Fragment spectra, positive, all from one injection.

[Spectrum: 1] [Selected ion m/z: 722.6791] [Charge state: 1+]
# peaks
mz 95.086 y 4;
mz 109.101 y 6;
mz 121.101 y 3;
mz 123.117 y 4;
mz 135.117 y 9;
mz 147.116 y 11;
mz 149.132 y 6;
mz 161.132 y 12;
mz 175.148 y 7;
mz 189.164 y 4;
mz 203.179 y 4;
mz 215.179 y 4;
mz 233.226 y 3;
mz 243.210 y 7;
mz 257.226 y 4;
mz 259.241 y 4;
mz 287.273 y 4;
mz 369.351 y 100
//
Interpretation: Lipid: CE 22:2 (C49H84O2, [M+NH4]+). The chain is known only by its carbons and double bonds. Elutes at 18.1 min. CE 25.
Peaks: 369.351: C27H45+ | 287.273: C21H35+ | 243.210: C18H27+ | 215.179: C16H23+ | 203.179: C15H23+ | 189.164: C14H21+ | 175.148: C13H19+ | 161.132: C12H17+ | 149.132: C11H17+ | 147.116: C11H15+ | 135.117: C10H15+ | 109.101: C8H13+ | 95.086: C7H11+

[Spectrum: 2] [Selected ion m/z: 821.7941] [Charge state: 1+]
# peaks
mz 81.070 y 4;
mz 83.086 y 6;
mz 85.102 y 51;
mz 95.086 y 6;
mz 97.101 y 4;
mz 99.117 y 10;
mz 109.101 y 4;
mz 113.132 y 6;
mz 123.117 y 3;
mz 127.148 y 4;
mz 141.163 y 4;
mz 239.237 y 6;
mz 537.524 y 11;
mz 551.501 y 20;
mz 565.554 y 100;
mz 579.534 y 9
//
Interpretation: Tentative composition C53H105O5+. Elutes at 18.2 min. CE 25.
Peaks: 579.534: C37H71O4+ | 565.554: C37H73O3+ | 537.524: C35H69O3+ | 239.237: C16H31O+ | 127.148: C9H19+ | 113.132: C8H17+ | 109.101: C8H13+ | 99.117: C7H15+ | 95.086: C7H11+ | 85.102: C6H13+ | 83.086: C6H11+ | 81.070: C6H9+

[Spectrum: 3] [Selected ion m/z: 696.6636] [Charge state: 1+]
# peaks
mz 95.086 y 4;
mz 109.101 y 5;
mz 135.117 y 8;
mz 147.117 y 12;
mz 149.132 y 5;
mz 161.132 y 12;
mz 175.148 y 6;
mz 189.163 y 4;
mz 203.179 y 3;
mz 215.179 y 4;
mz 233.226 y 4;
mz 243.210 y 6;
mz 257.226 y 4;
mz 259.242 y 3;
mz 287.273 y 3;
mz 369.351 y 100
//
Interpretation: Fragments are those of a cholesteryl ester. Mass fits CE 20:1, C47H82O2, as [M+NH4]+. Elutes at 18.1 min. CE 25.
Peaks: 369.351: C27H45+ | 243.210: C18H27+ | 233.226: C17H29+ | 215.179: C16H23+ | 189.163: C14H21+ | 175.148: C13H19+ | 161.132: C12H17+ | 149.132: C11H17+ | 147.117: C11H15+ | 135.117: C10H15+ | 109.101: C8H13+

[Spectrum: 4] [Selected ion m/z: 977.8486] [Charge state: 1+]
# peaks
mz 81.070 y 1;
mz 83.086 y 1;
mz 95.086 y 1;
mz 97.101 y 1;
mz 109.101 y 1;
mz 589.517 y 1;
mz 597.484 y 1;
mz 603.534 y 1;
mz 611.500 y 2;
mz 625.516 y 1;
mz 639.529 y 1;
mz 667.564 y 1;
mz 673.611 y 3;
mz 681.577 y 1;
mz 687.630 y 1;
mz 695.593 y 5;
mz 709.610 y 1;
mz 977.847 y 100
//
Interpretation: Likely formula C62H114O6 ([M+Na]+, ion C62H114NaO6+). Class: Glycerolipids. Confidence 0.90. Elutes at 18.2 min. CE 25.
Peaks: 977.847: C62H114NaO6+ (precursor) | 709.610: C45H82NaO4+ | 695.593: C44H80NaO4+ | 687.630: C45H83O4+ | 667.564: C42H76NaO4+ | 625.516: C39H70NaO4+ | 611.500: C38H68NaO4+ | 597.484: C37H66NaO4+ | 109.101: C8H13+ | 97.101: C7H13+ | 95.086: C7H11+ | 83.086: C6H11+ | 81.070: C6H9+

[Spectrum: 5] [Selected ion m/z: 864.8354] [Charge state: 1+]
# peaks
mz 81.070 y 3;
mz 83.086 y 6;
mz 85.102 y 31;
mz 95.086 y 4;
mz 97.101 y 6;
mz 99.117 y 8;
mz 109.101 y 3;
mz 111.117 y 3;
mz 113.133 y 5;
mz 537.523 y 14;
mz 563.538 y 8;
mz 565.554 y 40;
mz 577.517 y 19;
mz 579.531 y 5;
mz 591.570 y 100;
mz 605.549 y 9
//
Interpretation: Likely formula C55H106O5 ([M+NH4]+, ion C55H110NO5+). Class: Glycerolipids. Confidence 0.99. Elutes at 18.2 min. CE 25.
Peaks: 591.570: C39H75O3+ | 565.554: C37H73O3+ | 537.523: C35H69O3+ | 113.133: C8H17+ | 99.117: C7H15+ | 97.101: C7H13+ | 95.086: C7H11+ | 85.102: C6H13+ | 83.086: C6H11+

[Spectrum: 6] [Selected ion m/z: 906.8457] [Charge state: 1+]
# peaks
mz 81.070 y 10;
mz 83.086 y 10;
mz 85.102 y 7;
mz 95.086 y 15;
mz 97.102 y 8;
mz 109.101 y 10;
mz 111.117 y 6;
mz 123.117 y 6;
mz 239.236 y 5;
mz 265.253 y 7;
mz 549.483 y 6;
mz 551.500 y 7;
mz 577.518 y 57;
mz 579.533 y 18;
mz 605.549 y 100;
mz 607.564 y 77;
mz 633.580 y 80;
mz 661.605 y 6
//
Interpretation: Level 3: TG 54:1 | C57H108O6 | [M+NH4]+. Elutes at 18.1 min. CE 25.
Peaks: 633.580: C41H77O4+ | 607.564: C39H75O4+ | 605.549: C39H73O4+ | 577.518: C37H69O4+ | 265.253: C18H33O+ | 123.117: C9H15+ | 111.117: C8H15+ | 109.101: C8H13+ | 97.102: C7H13+ | 95.086: C7H11+ | 85.102: C6H13+ | 83.086: C6H11+ | 81.070: C6H9+

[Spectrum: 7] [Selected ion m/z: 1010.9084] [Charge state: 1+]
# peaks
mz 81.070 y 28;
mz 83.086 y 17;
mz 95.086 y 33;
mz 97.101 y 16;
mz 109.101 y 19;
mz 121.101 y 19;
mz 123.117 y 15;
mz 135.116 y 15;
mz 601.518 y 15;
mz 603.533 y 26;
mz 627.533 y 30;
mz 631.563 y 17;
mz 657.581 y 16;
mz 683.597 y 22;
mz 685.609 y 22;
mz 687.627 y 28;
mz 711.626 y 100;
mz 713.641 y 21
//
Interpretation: Level 3: TG 62:5 | C65H116O6 | [M+NH4]+. Sum composition; the individual chains are not resolved. Elutes at 18.1 min. CE 25.
Peaks: 687.627: C45H83O4+ | 683.597: C45H79O4+ | 657.581: C43H77O4+ | 603.533: C39H71O4+ | 601.518: C39H69O4+ | 135.116: C10H15+ | 123.117: C9H15+ | 121.101: C9H13+ | 109.101: C8H13+ | 97.101: C7H13+ | 95.086: C7H11+ | 83.086: C6H11+ | 81.070: C6H9+

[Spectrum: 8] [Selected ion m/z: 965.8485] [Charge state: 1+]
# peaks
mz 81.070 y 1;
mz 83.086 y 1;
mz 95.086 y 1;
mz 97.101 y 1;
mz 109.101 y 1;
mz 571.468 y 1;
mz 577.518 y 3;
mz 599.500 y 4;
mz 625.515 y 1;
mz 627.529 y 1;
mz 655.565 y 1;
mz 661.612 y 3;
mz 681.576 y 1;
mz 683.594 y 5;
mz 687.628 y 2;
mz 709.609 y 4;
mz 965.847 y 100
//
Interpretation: Tentative composition C61H114NaO6+. Elutes at 18.3 min. CE 25.
Peaks: 965.847: C61H114NaO6+ (precursor) | 709.609: C45H82NaO4+ | 683.594: C43H80NaO4+ | 599.500: C37H68NaO4+ | 109.101: C8H13+ | 97.101: C7H13+ | 95.086: C7H11+ | 83.086: C6H11+ | 81.070: C6H9+

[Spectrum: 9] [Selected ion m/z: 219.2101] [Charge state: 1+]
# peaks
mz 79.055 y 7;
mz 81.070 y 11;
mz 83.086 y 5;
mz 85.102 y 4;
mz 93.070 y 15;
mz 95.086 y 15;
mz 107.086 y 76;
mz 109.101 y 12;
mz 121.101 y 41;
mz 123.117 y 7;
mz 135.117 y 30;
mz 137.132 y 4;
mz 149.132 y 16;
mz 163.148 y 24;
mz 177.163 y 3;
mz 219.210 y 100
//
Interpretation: Composition C16H27+; not identified further. Confidence 1.00. Elutes at 18.2 min. CE 25.
Peaks: 219.210: C16H27+ (precursor) | 163.148: C12H19+ | 149.132: C11H17+ | 137.132: C10H17+ | 135.117: C10H15+ | 123.117: C9H15+ | 121.101: C9H13+ | 109.101: C8H13+ | 107.086: C8H11+ | 95.086: C7H11+ | 93.070: C7H9+ | 85.102: C6H13+ | 83.086: C6H11+ | 81.070: C6H9+ | 79.055: C6H7+

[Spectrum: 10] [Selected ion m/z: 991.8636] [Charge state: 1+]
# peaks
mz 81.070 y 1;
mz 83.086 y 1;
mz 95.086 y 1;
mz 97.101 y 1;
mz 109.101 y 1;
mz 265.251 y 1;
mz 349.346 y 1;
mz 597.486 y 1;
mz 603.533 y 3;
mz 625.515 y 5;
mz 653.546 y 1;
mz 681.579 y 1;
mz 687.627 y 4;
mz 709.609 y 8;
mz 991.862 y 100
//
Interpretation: Tentative composition C63H116NaO6+. Elutes at 18.2 min. CE 25.
Peaks: 991.862: C63H116NaO6+ (precursor) | 709.609: C45H82NaO4+ | 681.579: C43H78NaO4+ | 653.546: C41H74NaO4+ | 625.515: C39H70NaO4+ | 349.346: C24H45O+ | 109.101: C8H13+ | 97.101: C7H13+ | 95.086: C7H11+ | 83.086: C6H11+ | 81.070: C6H9+

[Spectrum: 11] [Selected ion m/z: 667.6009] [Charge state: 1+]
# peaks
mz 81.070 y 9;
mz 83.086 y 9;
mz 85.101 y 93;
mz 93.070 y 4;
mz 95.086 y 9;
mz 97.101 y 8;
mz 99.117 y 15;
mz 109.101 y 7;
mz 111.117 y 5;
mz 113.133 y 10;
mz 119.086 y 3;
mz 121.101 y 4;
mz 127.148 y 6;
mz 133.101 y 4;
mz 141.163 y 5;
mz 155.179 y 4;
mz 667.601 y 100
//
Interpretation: Formula only (level 4): ion C45H79O3+; adduct uncertain. Elutes at 18.1 min. CE 25.
Peaks: 667.601: C45H79O3+ (precursor) | 155.179: C11H23+ | 141.163: C10H21+ | 133.101: C10H13+ | 127.148: C9H19+ | 121.101: C9H13+ | 113.133: C8H17+ | 111.117: C8H15+ | 109.101: C8H13+ | 99.117: C7H15+ | 97.101: C7H13+ | 95.086: C7H11+ | 85.101: C6H13+ | 83.086: C6H11+ | 81.070: C6H9+

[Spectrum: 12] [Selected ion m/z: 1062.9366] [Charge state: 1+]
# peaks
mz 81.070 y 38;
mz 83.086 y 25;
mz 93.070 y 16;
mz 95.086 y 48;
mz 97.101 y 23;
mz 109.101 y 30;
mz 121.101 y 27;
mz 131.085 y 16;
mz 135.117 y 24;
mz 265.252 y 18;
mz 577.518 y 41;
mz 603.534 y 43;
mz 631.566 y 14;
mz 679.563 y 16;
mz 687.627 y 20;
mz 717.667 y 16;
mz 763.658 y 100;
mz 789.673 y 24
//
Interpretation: Likely formula C69H120O6 ([M+NH4]+, ion C69H124NO6+). Class: Glycerolipids. Confidence 0.97. Elutes at 18.1 min. CE 25.
Peaks: 789.673: C53H89O4+ | 763.658: C51H87O4+ | 631.566: C41H75O4+ | 603.534: C39H71O4+ | 265.252: C18H33O+ | 135.117: C10H15+ | 131.085: C10H11+ | 121.101: C9H13+ | 109.101: C8H13+ | 97.101: C7H13+ | 95.086: C7H11+ | 93.070: C7H9+ | 83.086: C6H11+ | 81.070: C6H9+

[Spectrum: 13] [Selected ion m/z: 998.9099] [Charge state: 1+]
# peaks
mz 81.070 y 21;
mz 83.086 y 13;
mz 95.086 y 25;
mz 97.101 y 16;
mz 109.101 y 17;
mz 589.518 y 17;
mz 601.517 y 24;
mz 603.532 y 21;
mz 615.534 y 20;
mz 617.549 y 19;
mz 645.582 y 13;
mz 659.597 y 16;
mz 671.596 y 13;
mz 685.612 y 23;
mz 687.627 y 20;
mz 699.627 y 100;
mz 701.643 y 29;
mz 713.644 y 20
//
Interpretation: Lipid: TG 61:4 (C64H116O6, [M+NH4]+). Elutes at 18.2 min. CE 25.
Peaks: 713.644: C47H85O4+ | 701.643: C46H85O4+ | 699.627: C46H83O4+ | 685.612: C45H81O4+ | 671.596: C44H79O4+ | 659.597: C43H79O4+ | 645.582: C42H77O4+ | 617.549: C40H73O4+ | 615.534: C40H71O4+ | 589.518: C38H69O4+ | 109.101: C8H13+ | 97.101: C7H13+ | 95.086: C7H11+ | 83.086: C6H11+ | 81.070: C6H9+

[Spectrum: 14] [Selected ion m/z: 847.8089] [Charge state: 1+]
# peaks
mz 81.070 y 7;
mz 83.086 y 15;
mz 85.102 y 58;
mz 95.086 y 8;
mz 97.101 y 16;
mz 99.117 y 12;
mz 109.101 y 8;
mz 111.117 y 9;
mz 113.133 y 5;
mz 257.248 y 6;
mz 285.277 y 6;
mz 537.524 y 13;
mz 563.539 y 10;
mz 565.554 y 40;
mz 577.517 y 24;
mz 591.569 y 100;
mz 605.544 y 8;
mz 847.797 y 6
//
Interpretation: Tentative composition C55H107O5+. Elutes at 18.2 min. CE 25.
Peaks: 591.569: C39H75O3+ | 563.539: C37H71O3+ | 537.524: C35H69O3+ | 257.248: C16H33O2+ | 113.133: C8H17+ | 111.117: C8H15+ | 109.101: C8H13+ | 99.117: C7H15+ | 97.101: C7H13+ | 95.086: C7H11+ | 85.102: C6H13+ | 83.086: C6H11+ | 81.070: C6H9+

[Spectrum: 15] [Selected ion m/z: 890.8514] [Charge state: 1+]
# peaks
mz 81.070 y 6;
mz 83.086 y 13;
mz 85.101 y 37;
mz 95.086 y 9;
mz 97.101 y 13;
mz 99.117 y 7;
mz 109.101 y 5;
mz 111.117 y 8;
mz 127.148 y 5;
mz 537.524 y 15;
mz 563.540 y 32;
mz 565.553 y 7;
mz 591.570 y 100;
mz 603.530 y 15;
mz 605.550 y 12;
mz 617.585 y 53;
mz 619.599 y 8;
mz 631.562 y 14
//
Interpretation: Tentative composition C57H112NO5+. Elutes at 18.2 min. CE 25.
Peaks: 617.585: C41H77O3+ | 605.550: C39H73O4+ | 591.570: C39H75O3+ | 563.540: C37H71O3+ | 537.524: C35H69O3+ | 127.148: C9H19+ | 111.117: C8H15+ | 109.101: C8H13+ | 99.117: C7H15+ | 97.101: C7H13+ | 95.086: C7H11+ | 85.101: C6H13+ | 83.086: C6H11+ | 81.070: C6H9+

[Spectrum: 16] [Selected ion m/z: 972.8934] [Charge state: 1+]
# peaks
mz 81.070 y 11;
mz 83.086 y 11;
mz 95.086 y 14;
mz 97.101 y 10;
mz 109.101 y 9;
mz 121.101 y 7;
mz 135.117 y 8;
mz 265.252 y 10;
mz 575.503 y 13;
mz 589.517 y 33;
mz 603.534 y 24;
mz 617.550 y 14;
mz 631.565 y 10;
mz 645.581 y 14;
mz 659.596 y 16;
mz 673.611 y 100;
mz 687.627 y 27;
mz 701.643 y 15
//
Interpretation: [M+NH4]+ of TG 59:3, C62H114O6 (rule-based lipid annotation). Elutes at 18.2 min. CE 25.
Peaks: 701.643: C46H85O4+ | 687.627: C45H83O4+ | 673.611: C44H81O4+ | 659.596: C43H79O4+ | 645.581: C42H77O4+ | 631.565: C41H75O4+ | 617.550: C40H73O4+ | 603.534: C39H71O4+ | 575.503: C37H67O4+ | 265.252: C18H33O+ | 135.117: C10H15+ | 121.101: C9H13+ | 109.101: C8H13+ | 97.101: C7H13+ | 95.086: C7H11+ | 83.086: C6H11+ | 81.070: C6H9+

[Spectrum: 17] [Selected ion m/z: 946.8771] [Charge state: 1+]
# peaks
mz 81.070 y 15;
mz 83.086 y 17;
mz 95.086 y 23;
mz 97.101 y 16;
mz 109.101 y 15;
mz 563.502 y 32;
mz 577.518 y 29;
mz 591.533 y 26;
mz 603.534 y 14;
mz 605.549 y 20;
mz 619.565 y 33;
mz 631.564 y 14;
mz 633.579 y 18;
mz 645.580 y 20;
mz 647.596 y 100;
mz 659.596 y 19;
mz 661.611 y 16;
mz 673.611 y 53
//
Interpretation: Lipid: TG 57:2 (C60H112O6, [M+NH4]+). Elutes at 18.2 min. CE 25.
Peaks: 673.611: C44H81O4+ | 659.596: C43H79O4+ | 647.596: C42H79O4+ | 645.580: C42H77O4+ | 619.565: C40H75O4+ | 605.549: C39H73O4+ | 603.534: C39H71O4+ | 591.533: C38H71O4+ | 577.518: C37H69O4+ | 563.502: C36H67O4+ | 109.101: C8H13+ | 97.101: C7H13+ | 95.086: C7H11+ | 83.086: C6H11+ | 81.070: C6H9+

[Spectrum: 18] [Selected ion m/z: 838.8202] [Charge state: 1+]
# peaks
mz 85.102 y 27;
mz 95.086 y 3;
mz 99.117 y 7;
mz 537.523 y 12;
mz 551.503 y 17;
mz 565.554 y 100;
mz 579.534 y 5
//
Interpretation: Likely formula C53H104O5 ([M+NH4]+, ion C53H108NO5+). Confidence 0.99. Elutes at 18.3 min. CE 25.
Peaks: 565.554: C37H73O3+ | 537.523: C35H69O3+ | 99.117: C7H15+ | 85.102: C6H13+

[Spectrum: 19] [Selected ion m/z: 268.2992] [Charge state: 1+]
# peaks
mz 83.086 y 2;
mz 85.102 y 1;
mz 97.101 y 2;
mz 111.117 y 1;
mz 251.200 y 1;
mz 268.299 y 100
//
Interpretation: Composition C18H38N+; not identified further. Confidence 1.00. Elutes at 18.2 min. CE 25.
Peaks: 268.299: C18H38N+ (precursor) | 111.117: C8H15+ | 97.101: C7H13+ | 85.102: C6H13+ | 83.086: C6H11+

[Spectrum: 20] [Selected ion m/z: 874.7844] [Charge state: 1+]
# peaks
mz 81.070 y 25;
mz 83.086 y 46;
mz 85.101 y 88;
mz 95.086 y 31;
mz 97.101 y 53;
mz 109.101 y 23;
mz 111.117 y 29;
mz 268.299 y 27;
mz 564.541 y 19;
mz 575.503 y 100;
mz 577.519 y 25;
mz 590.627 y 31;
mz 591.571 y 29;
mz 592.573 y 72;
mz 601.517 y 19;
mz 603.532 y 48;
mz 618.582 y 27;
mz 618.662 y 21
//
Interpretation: Composition C55H104NO6+; not identified further. Confidence 0.98. Elutes at 18.2 min. CE 25.
Peaks: 618.582: C40H76NO3+ | 601.517: C39H69O4+ | 591.571: C39H75O3+ | 577.519: C37H69O4+ | 575.503: C37H67O4+ | 268.299: C18H38N+ | 111.117: C8H15+ | 109.101: C8H13+ | 97.101: C7H13+ | 95.086: C7H11+ | 85.101: C6H13+ | 83.086: C6H11+ | 81.070: C6H9+

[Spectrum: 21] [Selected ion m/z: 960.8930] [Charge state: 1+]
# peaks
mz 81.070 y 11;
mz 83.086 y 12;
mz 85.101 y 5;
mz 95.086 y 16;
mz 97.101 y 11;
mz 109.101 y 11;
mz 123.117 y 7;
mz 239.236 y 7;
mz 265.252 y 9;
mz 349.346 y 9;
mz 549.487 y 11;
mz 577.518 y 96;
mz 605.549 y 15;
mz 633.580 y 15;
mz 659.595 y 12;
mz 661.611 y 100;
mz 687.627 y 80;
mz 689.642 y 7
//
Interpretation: triacylglycerol; TG 58:2; C61H114O6; [M+NH4]+. Elutes at 18.3 min. CE 25.
Peaks: 687.627: C45H83O4+ | 661.611: C43H81O4+ | 659.595: C43H79O4+ | 633.580: C41H77O4+ | 605.549: C39H73O4+ | 577.518: C37H69O4+ | 549.487: C35H65O4+ | 349.346: C24H45O+ | 265.252: C18H33O+ | 239.236: C16H31O+ | 123.117: C9H15+ | 109.101: C8H13+ | 97.101: C7H13+ | 95.086: C7H11+ | 85.101: C6H13+ | 83.086: C6H11+ | 81.070: C6H9+

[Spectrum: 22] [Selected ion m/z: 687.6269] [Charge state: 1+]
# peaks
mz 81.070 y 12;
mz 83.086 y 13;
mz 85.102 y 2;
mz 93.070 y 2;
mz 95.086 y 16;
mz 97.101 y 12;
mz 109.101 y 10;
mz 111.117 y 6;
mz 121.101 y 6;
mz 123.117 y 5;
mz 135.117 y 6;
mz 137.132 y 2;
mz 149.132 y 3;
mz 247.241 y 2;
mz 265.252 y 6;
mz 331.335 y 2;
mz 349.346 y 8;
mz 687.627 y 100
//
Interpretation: Composition C45H83O4+; not identified further. Confidence 0.99. Elutes at 18.3 min. CE 25.
Peaks: 687.627: C45H83O4+ (precursor) | 349.346: C24H45O+ | 331.335: C24H43+ | 265.252: C18H33O+ | 247.241: C18H31+ | 149.132: C11H17+ | 137.132: C10H17+ | 135.117: C10H15+ | 123.117: C9H15+ | 121.101: C9H13+ | 111.117: C8H15+ | 109.101: C8H13+ | 97.101: C7H13+ | 95.086: C7H11+ | 93.070: C7H9+ | 85.102: C6H13+ | 83.086: C6H11+ | 81.070: C6H9+

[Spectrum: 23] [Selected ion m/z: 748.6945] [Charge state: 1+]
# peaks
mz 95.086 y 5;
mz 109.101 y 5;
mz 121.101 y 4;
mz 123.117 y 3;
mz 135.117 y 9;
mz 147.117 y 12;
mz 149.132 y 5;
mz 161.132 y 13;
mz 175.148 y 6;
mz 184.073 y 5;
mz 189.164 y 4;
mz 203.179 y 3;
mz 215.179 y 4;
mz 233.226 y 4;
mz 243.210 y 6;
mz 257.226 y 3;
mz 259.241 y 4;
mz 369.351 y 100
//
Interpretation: cholesteryl ester; CE 24:3; C51H86O2; [M+NH4]+. Elutes at 18.2 min. CE 25.
Peaks: 369.351: C27H45+ | 243.210: C18H27+ | 215.179: C16H23+ | 189.164: C14H21+ | 175.148: C13H19+ | 161.132: C12H17+ | 149.132: C11H17+ | 147.117: C11H15+ | 135.117: C10H15+ | 109.101: C8H13+ | 95.086: C7H11+

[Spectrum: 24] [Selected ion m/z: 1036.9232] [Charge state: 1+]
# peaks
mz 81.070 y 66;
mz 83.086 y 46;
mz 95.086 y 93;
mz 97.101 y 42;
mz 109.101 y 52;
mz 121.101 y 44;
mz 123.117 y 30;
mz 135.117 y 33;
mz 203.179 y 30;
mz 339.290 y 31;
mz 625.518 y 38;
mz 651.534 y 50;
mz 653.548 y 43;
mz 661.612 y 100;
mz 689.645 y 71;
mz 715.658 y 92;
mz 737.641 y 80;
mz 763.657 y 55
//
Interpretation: Tentative composition C67H122NO6+. Elutes at 18.2 min. CE 25.
Peaks: 715.658: C47H87O4+ | 689.645: C45H85O4+ | 661.612: C43H81O4+ | 651.534: C43H71O4+ | 625.518: C41H69O4+ | 339.290: C21H39O3+ | 203.179: C15H23+ | 135.117: C10H15+ | 123.117: C9H15+ | 121.101: C9H13+ | 109.101: C8H13+ | 97.101: C7H13+ | 95.086: C7H11+ | 83.086: C6H11+ | 81.070: C6H9+

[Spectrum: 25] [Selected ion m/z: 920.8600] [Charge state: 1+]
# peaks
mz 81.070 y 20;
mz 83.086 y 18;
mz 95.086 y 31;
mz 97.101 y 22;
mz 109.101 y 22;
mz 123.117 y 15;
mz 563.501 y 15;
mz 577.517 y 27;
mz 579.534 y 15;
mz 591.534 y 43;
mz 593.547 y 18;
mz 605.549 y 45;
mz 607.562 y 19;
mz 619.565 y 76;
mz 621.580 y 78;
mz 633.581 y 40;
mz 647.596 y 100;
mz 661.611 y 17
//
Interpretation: Level 3: TG 55:1 | C58H110O6 | [M+NH4]+. Elutes at 18.2 min. CE 25.
Peaks: 661.611: C43H81O4+ | 647.596: C42H79O4+ | 633.581: C41H77O4+ | 619.565: C40H75O4+ | 605.549: C39H73O4+ | 591.534: C38H71O4+ | 579.534: C37H71O4+ | 123.117: C9H15+ | 109.101: C8H13+ | 97.101: C7H13+ | 95.086: C7H11+ | 83.086: C6H11+ | 81.070: C6H9+

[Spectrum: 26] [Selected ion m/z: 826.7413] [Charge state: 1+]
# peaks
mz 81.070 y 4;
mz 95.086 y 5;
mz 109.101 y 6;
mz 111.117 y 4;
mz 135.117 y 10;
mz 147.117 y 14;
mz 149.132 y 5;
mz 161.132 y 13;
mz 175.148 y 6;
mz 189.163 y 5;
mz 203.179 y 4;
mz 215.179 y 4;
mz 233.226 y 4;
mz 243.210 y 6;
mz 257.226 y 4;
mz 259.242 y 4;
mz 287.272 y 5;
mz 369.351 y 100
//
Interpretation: Likely formula C57H92O2 ([M+NH4]+, ion C57H96NO2+). Confidence 0.75. Elutes at 18.2 min. CE 25.
Candidates for C57H92O2 [M+NH4]+, with the chance of each: C=C(C)C1CCC2(C(=O)OC3CCC4(C)C(=CCC5C4CCC4(C)C(C(C)CCCC(C)C)CCC54)C3)CCC3(C)C(CCC4C5(C)CCCC(C)(C)C5CCC43C)C12, p=0.13 | none of these, p=0.87
Peaks: 369.351: C27H45+ | 259.242: C19H31+ | 257.226: C19H29+ | 233.226: C17H29+ | 189.163: C14H21+ | 175.148: C13H19+ | 161.132: C12H17+ | 149.132: C11H17+ | 147.117: C11H15+ | 135.117: C10H15+ | 109.101: C8H13+ | 95.086: C7H11+

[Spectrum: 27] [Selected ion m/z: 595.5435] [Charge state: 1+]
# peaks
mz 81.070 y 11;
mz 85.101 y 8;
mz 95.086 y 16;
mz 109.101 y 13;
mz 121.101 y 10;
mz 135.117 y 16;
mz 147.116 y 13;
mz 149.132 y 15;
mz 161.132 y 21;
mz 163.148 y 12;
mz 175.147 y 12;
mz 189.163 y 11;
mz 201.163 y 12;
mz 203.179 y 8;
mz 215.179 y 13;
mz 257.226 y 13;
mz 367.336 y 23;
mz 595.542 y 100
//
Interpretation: Precursor ion composition C41H71O2+; no structure assigned. Elutes at 18.3 min. CE 25.
Peaks: 595.542: C41H71O2+ (precursor) | 367.336: C27H43+ | 257.226: C19H29+ | 215.179: C16H23+ | 203.179: C15H23+ | 201.163: C15H21+ | 189.163: C14H21+ | 175.147: C13H19+ | 163.148: C12H19+ | 161.132: C12H17+ | 149.132: C11H17+ | 147.116: C11H15+ | 135.117: C10H15+ | 121.101: C9H13+ | 109.101: C8H13+ | 95.086: C7H11+ | 85.101: C6H13+ | 81.070: C6H9+

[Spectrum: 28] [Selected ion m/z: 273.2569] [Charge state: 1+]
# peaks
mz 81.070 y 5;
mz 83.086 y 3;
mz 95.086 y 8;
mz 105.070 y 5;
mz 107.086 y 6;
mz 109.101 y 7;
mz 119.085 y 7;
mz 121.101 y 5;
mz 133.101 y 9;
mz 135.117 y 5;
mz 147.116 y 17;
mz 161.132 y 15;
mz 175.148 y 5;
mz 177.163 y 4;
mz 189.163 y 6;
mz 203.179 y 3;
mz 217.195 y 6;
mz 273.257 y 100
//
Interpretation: Composition C20H33+; not identified further. Confidence 1.00. Elutes at 18.2 min. CE 25.
Peaks: 273.257: C20H33+ (precursor) | 217.195: C16H25+ | 203.179: C15H23+ | 189.163: C14H21+ | 177.163: C13H21+ | 175.148: C13H19+ | 161.132: C12H17+ | 147.116: C11H15+ | 135.117: C10H15+ | 133.101: C10H13+ | 121.101: C9H13+ | 119.085: C9H11+ | 109.101: C8H13+ | 107.086: C8H11+ | 105.070: C8H9+ | 95.086: C7H11+ | 83.086: C6H11+ | 81.070: C6H9+

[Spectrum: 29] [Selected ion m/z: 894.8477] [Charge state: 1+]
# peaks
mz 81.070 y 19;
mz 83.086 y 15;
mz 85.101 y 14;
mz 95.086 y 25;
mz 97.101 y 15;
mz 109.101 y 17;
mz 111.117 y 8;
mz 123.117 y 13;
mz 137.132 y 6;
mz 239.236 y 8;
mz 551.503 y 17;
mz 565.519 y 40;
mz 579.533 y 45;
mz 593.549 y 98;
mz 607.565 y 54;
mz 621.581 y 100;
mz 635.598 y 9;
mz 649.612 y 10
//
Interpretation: Level 3: TG 53:0 | C56H108O6 | [M+NH4]+. Elutes at 18.2 min. CE 25.
Peaks: 649.612: C42H81O4+ | 635.598: C41H79O4+ | 621.581: C40H77O4+ | 607.565: C39H75O4+ | 593.549: C38H73O4+ | 579.533: C37H71O4+ | 565.519: C36H69O4+ | 551.503: C35H67O4+ | 137.132: C10H17+ | 123.117: C9H15+ | 111.117: C8H15+ | 109.101: C8H13+ | 97.101: C7H13+ | 95.086: C7H11+ | 85.101: C6H13+ | 83.086: C6H11+ | 81.070: C6H9+

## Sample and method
Species: Homo sapiens
Acquired on: ABI Sciex 6600 TripleTOF
Study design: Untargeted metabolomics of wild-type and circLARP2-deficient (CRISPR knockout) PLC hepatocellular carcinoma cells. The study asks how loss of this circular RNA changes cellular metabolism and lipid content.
Genotype: wild type
Material: Cultured cells
Strain: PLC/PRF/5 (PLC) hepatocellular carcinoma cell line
Run details: chromatography: HILIC; ACQUITY UPLC BEH Amide (100 x 2.1mm,1.7um)
Dataset: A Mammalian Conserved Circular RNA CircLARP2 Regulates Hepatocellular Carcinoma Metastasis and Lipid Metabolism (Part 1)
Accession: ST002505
